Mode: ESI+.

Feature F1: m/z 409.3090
{"ms2": {"57.0701": [4, "C4H9+"], "69.0699": [19, "C5H9+"], "71.0491": [93, "C4H7O+"], "71.0854": [4, "C5H11+"], "81.0697": [7, "C6H9+"], "83.0854": [7, "C6H11+"], "95.0853": [7, "C7H11+"], "123.1166": [11, "C9H15+"], "173.0959": [4, "C12H13O+"], "175.1115": [5, "C12H15O+"], "211.1477": [20, "C16H19+"], "214.1070": 11, "245.1530": [4, "C16H21O2+"], "265.1581": [4, "C19H21O+"], "267.1736": [4, "C19H23O+"], "269.1893": [24, "C19H25O+"], "391.2983": [6, "C28H39O+ loss of H2O"], "409.3096": [100, "C28H41O2+ (precursor)"]}}
Result: Ion formula C28H41O2+; adduct and structure open. Estimated probability 0.96. Elutes at 8.1 min.

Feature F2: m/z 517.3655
{"ms2": {"57.0701": [9, "C4H9+"], "72.0443": [15, "C3H6NO+"], "78.0371": [10, "C2H8NS+"], "95.0853": [9, "C7H11+"], "102.0370": [16, "C4H8NS+"], "114.0370": [11, "C5H8NS+"], "131.0635": [15, "C5H11N2S+"], "132.0475": [23, "C5H10NOS+"], "149.0740": [94, "C5H13N2OS+"], "239.2364": [19, "C16H31O+"], "261.1261": 16, "268.2629": [8, "C17H34NO+"], "310.2732": [74, "C19H36NO2+"], "311.2766": 8, "387.3029": [100, "C21H43N2O2S+"], "388.3062": 12, "499.3552": [50, "C27H51N2O4S+ loss of H2O"], "500.3586": 8}}
Result: Likely formula C27H52N2O5S ([M+H]+, ion C27H53N2O5S+). Estimated probability 0.98. Elutes at 8.1 min.
Chance of each structure for C27H52N2O5S [M+H]+: CCCCCCCCCCCCCCCC(=O)SCCNC(=O)CCNC(=O)C(O)C(C)(C)CO (in silico): 14%; CC(C)CCCCCCCCCCCCC(=O)SCCNC(=O)CCNC(=O)C(O)C(C)(C)CO (in silico): 3%; something else: 83%

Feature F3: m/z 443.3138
{"ms2": {"57.0701": [20, "C4H9+"], "69.0698": [100, "C5H9+"], "81.0697": [15, "C6H9+"], "83.0853": [31, "C6H11+"], "95.0854": [12, "C7H11+"], "107.0853": [12, "C8H11+"], "109.1010": [12, "C8H13+"], "125.1322": [16, "C9H17+"], "175.0750": [10, "C11H11O2+"], "187.0749": [27, "C12H11O2+"], "188.0698": 20, "189.0905": [9, "C12H13O2+"], "214.1071": 13, "281.1530": 21, "283.1686": [36, "C19H23O2+"], "407.2935": [29, "C28H39O2+ loss of 2 H2O"], "425.3037": [23, "C28H41O3+ loss of H2O"], "443.3166": [13, "C28H43O4+ (precursor)"]}}
Result: Likely formula C28H42O4 ([M+H]+, ion C28H43O4+). Estimated probability 0.91. Elutes at 8.1 min.

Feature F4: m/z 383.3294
{"ms2": {"57.0701": [21, "C4H9+"], "69.0699": [100, "C5H9+"], "81.0698": [12, "C6H9+"], "83.0854": [31, "C6H11+"], "95.0854": [13, "C7H11+"], "107.0853": [16, "C8H11+"], "125.1323": [19, "C9H17+"], "133.1010": [25, "C10H13+"], "145.1010": [21, "C11H13+"], "147.1165": [14, "C11H15+"], "149.1322": [18, "C11H17+"], "151.1115": [19, "C10H15O+"], "163.1115": [19, "C11H15O+"], "214.1069": 29, "239.1789": [13, "C18H23+"], "257.1895": [16, "C18H25O+"], "365.3194": [22, "C27H41+ loss of H2O"], "383.3308": [40, "C27H43O+ (precursor)"]}}
Result: Ion formula C27H43O+; adduct and structure open. Estimated probability 1.00. Elutes at 8.1 min.

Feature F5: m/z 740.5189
{"ms2": {"59.0605": 100, "67.0542": [23, "C5H7+"], "69.0698": [8, "C5H9+"], "81.0697": [30, "C6H9+"], "93.0697": [8, "C7H9+"], "95.0854": [23, "C7H11+"], "100.1119": [19, "C6H14N+"], "109.1010": [12, "C8H13+"], "123.1165": [7, "C9H15+"], "200.1641": [12, "C11H22NO2+"], "210.1484": [72, "C12H20NO2+"], "228.1590": [31, "C12H22NO3+"], "306.2786": [11, "C20H36NO+"], "328.2109": [10, "C17H30NO5+"], "599.5019": [62, "C39H67O4+"], "600.5054": 20, "682.4611": 9, "740.5156": [19, "C41H75NO8P+ (precursor)"]}}
Result: Level 3: PE 36:4 | C41H74NO8P | [M+H]+. Only the total of carbons and double bonds is known. Elutes at 8.0 min.

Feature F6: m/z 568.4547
{"ms2": {"57.0701": 2, "62.0601": [4, "C2H8NO+"], "67.0543": 2, "81.0697": [13, "C6H9+"], "84.0806": [6, "C5H10N+"], "95.0853": 3, "102.0911": [30, "C5H12NO+"], "123.1166": [39, "C9H15+"], "128.1068": 2, "287.0294": 2, "311.2936": [44, "C20H39O2+"], "312.2971": 4, "328.3203": 2, "368.3512": [100, "C23H46NO2+"], "369.3544": 13, "394.3667": [4, "C25H48NO2+"], "415.1643": 2, "568.4556": [61, "C33H62NO6+ (precursor)"]}}
Result: Likely formula C33H61NO6 ([M+H]+, ion C33H62NO6+). Estimated probability 0.97. Elutes at 8.2 min.
Chance of each structure for C33H61NO6 [M+H]+: CCCCCCCCCCCCCCCCCC(=O)OCCN1C(C)(C)CC(OC(=O)CCC(=O)O)CC1(C)C (in silico): 22%; something else: 78%

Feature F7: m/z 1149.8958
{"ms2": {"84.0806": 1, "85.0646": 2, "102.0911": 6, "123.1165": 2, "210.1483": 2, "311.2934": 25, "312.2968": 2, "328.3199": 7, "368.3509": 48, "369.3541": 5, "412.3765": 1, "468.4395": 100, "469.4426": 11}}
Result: Not annotated. Elutes at 8.1 min.

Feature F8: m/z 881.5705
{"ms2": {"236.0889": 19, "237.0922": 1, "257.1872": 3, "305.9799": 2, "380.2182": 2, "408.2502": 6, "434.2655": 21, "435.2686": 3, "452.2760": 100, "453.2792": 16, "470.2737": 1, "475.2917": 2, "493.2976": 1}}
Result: Not annotated. Elutes at 8.3 min.

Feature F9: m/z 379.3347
{"ms2": {"57.0701": [20, "C4H9+"], "69.0698": [100, "C5H9+"], "81.0698": [11, "C6H9+"], "83.0854": [30, "C6H11+"], "95.0854": [10, "C7H11+"], "107.0853": [7, "C8H11+"], "109.1010": [7, "C8H13+"], "125.1323": [16, "C9H17+"], "133.1010": [6, "C10H13+"], "143.0853": [7, "C11H11+"], "145.1009": [17, "C11H13+"], "147.1165": [7, "C11H15+"], "159.1165": [17, "C12H15+"], "168.1016": 23, "199.1478": [7, "C15H19+"], "213.1633": [11, "C16H21+"], "253.1946": [9, "C19H25+"], "379.3354": [22, "C28H43+ (precursor)"]}}
Result: Ion formula C28H43+; adduct and structure open. Estimated probability 1.00. Elutes at 8.1 min.
Chance of each structure: Ergosterol, CC(C)C(C)C=CC(C)C1CCC2C3=CC=C4CC(O)CCC4(C)C3CCC21C as [M+H-H2O]+: 26%; CC(C)C(C)C=CC(C)C1CCC2C3C(O)C=C4CC(O)CCC4(C)C3CCC12C as [M+H-2H2O]+: 8%; CC1=C(C=CC2=CCCC3(C)C2CCC3C(C)C=CC(C)C(C)C)CC(O)CC1 as [M+H-H2O]+: 4%; ergosta-7,22-diene-3beta,6beta-diol, CC(C)C(C)C=CC(C)C1CCC2C3=CC(O)C4CC(O)CCC4(C)C3CCC21C as [M+H-2H2O]+: 3%; something else: 59%

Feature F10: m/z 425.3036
{"ms2": {"57.0701": [19, "C4H9+"], "69.0698": [100, "C5H9+"], "81.0698": [20, "C6H9+"], "83.0854": [37, "C6H11+"], "95.0853": [18, "C7H11+"], "107.0853": [16, "C8H11+"], "109.1010": [13, "C8H13+"], "123.1165": [12, "C9H15+"], "125.1323": [17, "C9H17+"], "189.0907": [48, "C12H13O2+"], "213.1270": [17, "C15H17O+"], "214.1072": 21, "231.1375": [24, "C15H19O2+"], "255.1739": [12, "C18H23O+"], "283.1688": [21, "C19H23O2+"], "301.1788": [24, "C19H25O3+"], "407.2935": [36, "C28H39O2+ loss of H2O"], "425.3036": [73, "C28H41O3+ (precursor)"]}}
Result: Ion formula C28H41O3+; adduct and structure open. Estimated probability 1.00. Elutes at 8.0 min.

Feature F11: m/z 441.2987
{"ms2": {"57.0701": [21, "C4H9+"], "69.0699": [100, "C5H9+"], "81.0698": [9, "C6H9+"], "83.0854": [31, "C6H11+"], "95.0854": [8, "C7H11+"], "107.0853": [7, "C8H11+"], "125.1323": [30, "C9H17+"], "137.0596": [16, "C8H9O2+"], "140.1194": 10, "149.0958": [16, "C10H13O+"], "151.1115": [15, "C10H15O+"], "191.1066": [7, "C12H15O2+"], "229.1223": [9, "C15H17O2+"], "230.1297": [28, "C15H18O2+•"], "231.1372": [15, "C15H19O2+"], "315.2311": [59, "C21H31O2+"], "316.2345": 9, "424.2950": 7}}
Result: Ion formula C28H41O4+; adduct and structure open. Estimated probability 0.93. Elutes at 8.2 min.

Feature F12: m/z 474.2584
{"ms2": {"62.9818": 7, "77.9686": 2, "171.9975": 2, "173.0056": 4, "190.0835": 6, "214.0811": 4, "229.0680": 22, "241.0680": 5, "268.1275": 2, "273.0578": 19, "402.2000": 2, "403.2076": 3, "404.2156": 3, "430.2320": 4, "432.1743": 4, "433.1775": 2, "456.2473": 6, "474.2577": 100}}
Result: No confident match or formula. Elutes at 8.2 min.

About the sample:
Source: Alternaria
Mass spectrometer: Q Exactive
Sample: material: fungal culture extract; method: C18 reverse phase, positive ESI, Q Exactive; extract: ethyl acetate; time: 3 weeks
Project: Chemical and Genetic Fungal Diversity
